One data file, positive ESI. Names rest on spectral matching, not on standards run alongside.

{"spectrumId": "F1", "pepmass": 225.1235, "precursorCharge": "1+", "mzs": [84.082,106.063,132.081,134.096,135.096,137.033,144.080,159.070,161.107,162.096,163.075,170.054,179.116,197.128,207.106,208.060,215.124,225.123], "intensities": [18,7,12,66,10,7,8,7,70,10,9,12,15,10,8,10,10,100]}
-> Ion formula C11H17N2O3+; adduct and structure open. Elutes at 1.5 min.
Peaks:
  84.082 C5H10N+
  132.081 C9H10N+
  134.096 C9H12N+
  144.080 C10H10N+
  161.107 C10H13N2+
  163.075 C10H11O2+
  197.128 C10H17N2O2+
  225.123 C11H17N2O3+ precursor

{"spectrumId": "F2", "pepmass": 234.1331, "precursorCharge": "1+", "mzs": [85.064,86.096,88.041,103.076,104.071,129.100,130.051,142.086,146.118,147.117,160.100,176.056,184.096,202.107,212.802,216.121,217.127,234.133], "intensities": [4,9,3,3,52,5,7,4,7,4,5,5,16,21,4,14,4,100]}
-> Ion formula C10H20NO5+; adduct and structure open. Elutes at 1.7 min.
Possible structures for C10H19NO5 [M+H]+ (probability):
  Methyl pantothenate, COC(=O)CCNC(=O)C(O)C(C)(C)CO 12%
  Hopantenic acid, CC(C)(CO)C(O)C(=O)NCCCC(=O)O 8%
  something else 80%
Peaks:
  85.064 C5H9O+
  86.096 C5H12N+
  104.071 C4H10NO2+
  130.051 C5H8NO3+
  142.086 C7H12NO2+
  146.118 C7H16NO2+
  176.056 C6H10NO5+
  184.096 C9H14NO3+
  202.107 C9H16NO4+
  234.133 C10H20NO5+ precursor

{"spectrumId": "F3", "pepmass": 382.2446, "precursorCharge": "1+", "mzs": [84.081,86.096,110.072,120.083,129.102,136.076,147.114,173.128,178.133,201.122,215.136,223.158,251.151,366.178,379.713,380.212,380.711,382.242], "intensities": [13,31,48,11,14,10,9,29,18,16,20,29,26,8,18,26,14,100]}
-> Ion formula C18H32N5O4+; adduct and structure open. Elutes at 1.7 min.
Possible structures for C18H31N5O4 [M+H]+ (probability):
  CC(C)CC(N)C(=O)NC(Cc1cnc[nH]1)C(=O)NC(CC(C)C)C(=O)O 17%
  CC(C)CC(NC(=O)C(CC(C)C)NC(=O)C(N)Cc1cnc[nH]1)C(=O)O 10%
  CCC(C)C(NC(=O)C(Cc1cnc[nH]1)NC(=O)C(N)CC(C)C)C(=O)O 7%
  CCC(C)C(NC(=O)C(N)Cc1cnc[nH]1)C(=O)NC(CC(C)C)C(=O)O 6%
  CCC(C)C(N)C(=O)NC(Cc1cnc[nH]1)C(=O)NC(C(=O)O)C(C)CC 5%
  something else 55%
Peaks:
  84.081 C5H10N+
  86.096 C5H12N+
  110.072 C5H8N3+
  129.102 C6H13N2O+
  136.076 C8H10NO+
  173.128 C8H17N2O2+
  178.133 C10H16N3+
  201.122 C9H17N2O3+
  251.151 C12H19N4O2+
  382.242 C18H32N5O4+ precursor

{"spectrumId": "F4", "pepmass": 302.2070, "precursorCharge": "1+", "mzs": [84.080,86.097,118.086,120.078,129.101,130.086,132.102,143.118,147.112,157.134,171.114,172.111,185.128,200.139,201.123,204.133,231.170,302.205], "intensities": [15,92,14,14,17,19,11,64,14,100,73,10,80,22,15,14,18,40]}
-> Ion C14H28N3O4+, likely [M+H]+ of C14H27N3O4; structure open. Elutes at 1.7 min.
Possible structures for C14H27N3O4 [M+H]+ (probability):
  Ala-Leu-Val, CC(C)CC(NC(=O)C(C)N)C(=O)NC(C(=O)O)C(C)C 17%
  Ala-Ile-Val, CCC(C)C(NC(=O)C(C)N)C(=O)NC(C(=O)O)C(C)C 9%
  Ala-Val-Leu, CC(C)CC(NC(=O)C(NC(=O)C(C)N)C(C)C)C(=O)O 3%
  something else 71%
Peaks:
  86.097 C5H12N+
  118.086 C5H12NO2+
  129.101 C6H13N2O+
  130.086 C6H12NO2+
  132.102 C6H14NO2+
  143.118 C7H15N2O+
  147.112 C6H15N2O2+
  157.134 C8H17N2O+
  171.114 C8H15N2O2+
  185.128 C9H17N2O2+
  200.139 C9H18N3O2+
  201.123 C9H17N2O3+
  231.170 C11H23N2O3+
  302.205 C14H28N3O4+ precursor

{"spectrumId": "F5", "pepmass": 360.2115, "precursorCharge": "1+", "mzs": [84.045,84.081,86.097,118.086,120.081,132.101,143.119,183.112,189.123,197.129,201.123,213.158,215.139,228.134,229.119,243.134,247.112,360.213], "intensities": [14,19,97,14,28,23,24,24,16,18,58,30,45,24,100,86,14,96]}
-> Ion C16H30N3O6+, likely [M+H]+ of C16H29N3O6; structure open. Elutes at 1.9 min.
Peaks:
  84.045 C4H6NO+
  84.081 C5H10N+
  86.097 C5H12N+
  118.086 C5H12NO2+
  120.081 C8H10N+
  183.112 C9H15N2O2+
  189.123 C8H17N2O3+
  197.129 C10H17N2O2+
  201.123 C9H17N2O3+
  215.139 C10H19N2O3+
  228.134 C10H18N3O3+
  229.119 C10H17N2O4+
  243.134 C11H19N2O4+
  360.213 C16H30N3O6+ precursor

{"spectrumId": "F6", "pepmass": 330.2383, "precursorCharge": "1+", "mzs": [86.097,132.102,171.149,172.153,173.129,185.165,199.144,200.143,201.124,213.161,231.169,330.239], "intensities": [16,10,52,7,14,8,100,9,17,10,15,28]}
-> Ion C16H32N3O4+, likely [M+H]+ of C16H31N3O4; structure open. Elutes at 2.0 min.
Possible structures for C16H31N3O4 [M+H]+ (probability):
  Val-Val-Ile, CCC(C)C(NC(=O)C(NC(=O)C(N)C(C)C)C(C)C)C(=O)O 17%
  Val-Val-Leu, CC(C)CC(NC(=O)C(NC(=O)C(N)C(C)C)C(C)C)C(=O)O 12%
  something else 71%
Peaks:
  86.097 C5H12N+
  132.102 C6H14NO2+
  171.149 C9H19N2O+
  173.129 C8H17N2O2+
  185.165 C10H21N2O+
  199.144 C10H19N2O2+
  200.143 C14H18N+
  201.124 C9H17N2O3+
  330.239 C16H32N3O4+ precursor

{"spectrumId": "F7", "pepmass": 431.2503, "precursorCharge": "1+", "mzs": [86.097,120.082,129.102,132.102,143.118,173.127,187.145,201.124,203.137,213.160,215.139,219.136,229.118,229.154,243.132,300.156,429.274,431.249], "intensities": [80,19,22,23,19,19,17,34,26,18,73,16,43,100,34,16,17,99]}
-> Ion C19H35N4O7+, likely [M+H]+ of C19H34N4O7; structure open. Elutes at 2.0 min.
Peaks:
  86.097 C5H12N+
  129.102 C6H13N2O+
  132.102 C6H14NO2+
  143.118 C7H15N2O+
  187.145 C9H19N2O2+
  213.160 C11H21N2O2+
  215.139 C10H19N2O3+
  219.136 C12H17N3O+•
  229.118 C10H17N2O4+
  229.154 C11H21N2O3+
  300.156 C13H22N3O5+
  431.249 C19H35N4O7+ precursor

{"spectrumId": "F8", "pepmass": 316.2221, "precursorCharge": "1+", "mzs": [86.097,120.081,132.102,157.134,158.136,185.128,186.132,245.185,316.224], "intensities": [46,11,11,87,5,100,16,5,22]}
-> Ion C15H30N3O4+, likely [M+H]+ of C15H29N3O4; structure open. Elutes at 2.1 min.
Possible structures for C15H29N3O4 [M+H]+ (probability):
  Ala-Leu-Leu, CC(C)CC(NC(=O)C(CC(C)C)NC(=O)C(C)N)C(=O)O 6%
  Ala-Ile-Ile, CCC(C)C(NC(=O)C(NC(=O)C(C)N)C(C)CC)C(=O)O 4%
  Ala-Leu-Ile, CCC(C)C(NC(=O)C(CC(C)C)NC(=O)C(C)N)C(=O)O 3%
  Ala-Ile-Leu, CCC(C)C(NC(=O)C(C)N)C(=O)NC(CC(C)C)C(=O)O 3%
  something else 84%
Peaks:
  86.097 C5H12N+
  120.081 C8H10N+
  132.102 C6H14NO2+
  157.134 C8H17N2O+
  185.128 C9H17N2O2+
  316.224 C15H30N3O4+ precursor

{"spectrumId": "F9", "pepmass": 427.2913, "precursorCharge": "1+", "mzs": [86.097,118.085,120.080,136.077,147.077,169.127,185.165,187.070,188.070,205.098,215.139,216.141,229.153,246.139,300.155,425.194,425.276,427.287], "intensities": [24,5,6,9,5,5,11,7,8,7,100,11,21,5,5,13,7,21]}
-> Ion C21H39N4O5+, likely [M+H]+ of C21H38N4O5; structure open. Elutes at 2.2 min.
Peaks:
  86.097 C5H12N+
  120.080 C8H10N+
  147.077 C5H11N2O3+
  185.165 C10H21N2O+
  188.070 C11H10NO2+
  215.139 C10H19N2O3+
  300.155 C13H22N3O5+
  427.287 C21H39N4O5+ precursor

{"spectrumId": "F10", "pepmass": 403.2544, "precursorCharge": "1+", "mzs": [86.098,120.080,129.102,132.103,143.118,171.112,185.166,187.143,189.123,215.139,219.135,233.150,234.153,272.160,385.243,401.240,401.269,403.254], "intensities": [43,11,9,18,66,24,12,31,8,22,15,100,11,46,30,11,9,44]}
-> Ion C18H35N4O6+, likely [M+H]+ of C18H34N4O6; structure open. Elutes at 2.3 min.
Peaks:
  120.080 C8H10N+
  129.102 C6H13N2O+
  132.103 C6H14NO2+
  143.118 C7H15N2O+
  171.112 C8H15N2O2+
  189.123 C8H17N2O3+
  215.139 C10H19N2O3+
  233.150 C10H21N2O4+
  272.160 C12H22N3O4+
  385.243 C18H33N4O5+
  403.254 C18H35N4O6+ precursor

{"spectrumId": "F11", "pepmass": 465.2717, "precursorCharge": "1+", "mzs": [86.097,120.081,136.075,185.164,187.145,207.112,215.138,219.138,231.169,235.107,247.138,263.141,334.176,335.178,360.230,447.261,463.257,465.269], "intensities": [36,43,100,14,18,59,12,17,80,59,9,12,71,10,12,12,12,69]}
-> Ion C23H37N4O6+, likely [M+H]+ of C23H36N4O6; structure open. Elutes at 2.3 min.
Peaks:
  86.097 C5H12N+
  120.081 C8H10N+
  136.075 C8H10NO+
  207.112 C11H15N2O2+
  215.138 C10H19N2O3+
  219.138 C14H19O2+
  231.169 C11H23N2O3+
  235.107 C12H15N2O3+
  334.176 C17H24N3O4+
  447.261 C23H35N4O5+
  465.269 C23H37N4O6+ precursor

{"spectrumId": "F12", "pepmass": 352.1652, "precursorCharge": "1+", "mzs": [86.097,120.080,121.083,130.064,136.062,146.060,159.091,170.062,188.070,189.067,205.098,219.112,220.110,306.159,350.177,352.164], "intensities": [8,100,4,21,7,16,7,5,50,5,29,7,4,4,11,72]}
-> Formula C20H21N3O3, ion [M+H]+. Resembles H-phe-trp-oh (NC(Cc1ccccc1)C(=O)NC(Cc1c[nH]c2ccccc12)C(=O)O) but not peak for peak; possibly an isomer. Class: Organic acids and derivatives > Carboxylic acids and derivatives. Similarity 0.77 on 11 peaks. Elutes at 2.5 min.
Peaks:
  120.080 C8H10N+
  130.064 C9H8N+
  146.060 C9H8NO+
  159.091 C10H11N2+
  188.070 C11H10NO2+
  306.159 C19H20N3O+
  352.164 C20H22N3O3+ precursor

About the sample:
Species: Mus musculus
Mass spectrometer: Bruker impact HD (Q-TOF)
Preparation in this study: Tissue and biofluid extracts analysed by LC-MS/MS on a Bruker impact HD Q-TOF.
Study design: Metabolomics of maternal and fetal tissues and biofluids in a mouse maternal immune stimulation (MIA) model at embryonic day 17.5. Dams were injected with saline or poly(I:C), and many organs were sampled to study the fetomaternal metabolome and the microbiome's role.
Time: embryonic day 17.5
Treatment: saline (vehicle control)
Dataset: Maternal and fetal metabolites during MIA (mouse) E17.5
